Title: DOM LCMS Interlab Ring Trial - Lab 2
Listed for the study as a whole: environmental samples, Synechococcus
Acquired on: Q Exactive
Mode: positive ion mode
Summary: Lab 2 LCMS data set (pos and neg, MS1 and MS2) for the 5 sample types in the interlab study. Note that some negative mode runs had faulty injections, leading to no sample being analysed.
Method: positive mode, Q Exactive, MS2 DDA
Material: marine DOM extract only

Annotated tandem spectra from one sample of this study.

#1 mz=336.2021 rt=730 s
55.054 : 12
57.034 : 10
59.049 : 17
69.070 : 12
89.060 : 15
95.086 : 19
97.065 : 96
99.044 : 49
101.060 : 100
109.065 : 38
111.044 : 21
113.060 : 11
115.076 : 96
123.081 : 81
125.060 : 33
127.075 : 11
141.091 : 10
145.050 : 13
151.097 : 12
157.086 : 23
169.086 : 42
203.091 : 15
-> Ion C15H30NO7+, likely [M+NH4]+ of C15H26O7; structure open.
Peak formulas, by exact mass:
55.054 C4H7+
57.034 C3H5O+
59.049 C3H7O+
69.070 C5H9+
89.060 C4H9O2+
95.086 C7H11+
97.065 C6H9O+
99.044 C5H7O2+
101.060 C5H9O2+
109.065 C7H9O+
111.044 C6H7O2+
113.060 C6H9O2+
115.076 C6H11O2+
125.060 C7H9O2+
127.075 C7H11O2+
141.091 C8H13O2+ (loss of C7H17NO5)
145.050 C6H9O4+ (loss of C9H21NO3)
151.097 C6H15O4+ (loss of C9H15NO3)
157.086 C8H13O3+ (loss of C7H17NO4)
169.086 C9H13O3+ (loss of C6H17NO4)
203.091 C9H15O5+ (loss of C6H15NO2)

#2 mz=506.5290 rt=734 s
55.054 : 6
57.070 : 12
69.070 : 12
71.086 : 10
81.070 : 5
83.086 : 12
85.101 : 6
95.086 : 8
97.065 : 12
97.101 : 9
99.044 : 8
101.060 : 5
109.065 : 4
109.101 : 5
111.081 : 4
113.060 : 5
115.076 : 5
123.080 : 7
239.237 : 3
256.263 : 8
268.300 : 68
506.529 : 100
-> Ion formula C34H68NO+; adduct and structure open.
Peak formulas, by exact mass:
55.054 C4H7+
57.070 C4H9+
69.070 C5H9+
71.086 C5H11+
81.070 C6H9+
83.086 C6H11+
85.101 C6H13+
95.086 C7H11+
97.065 C6H9O+
97.101 C7H13+
109.065 C7H9O+
109.101 C8H13+
111.081 C7H11O+
239.237 C16H31O+
256.263 C16H34NO+
268.300 C18H38N+
506.529 C34H68NO+ precursor

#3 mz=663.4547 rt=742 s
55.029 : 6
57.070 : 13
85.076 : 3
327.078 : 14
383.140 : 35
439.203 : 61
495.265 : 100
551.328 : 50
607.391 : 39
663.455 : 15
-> Ion formula C42H64O4P+; adduct and structure open. Class: Organic phosphoric acids and derivatives.
Peak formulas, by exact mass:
57.070 C4H9+
327.078 C18H16O4P+
383.140 C22H24O4P+
439.203 C26H32O4P+
495.265 C30H40O4P+ (loss of C12H24)
551.328 C34H48O4P+ (loss of C8H16)
607.391 C38H56O4P+ (loss of C4H8)
663.455 C42H64O4P+ precursor
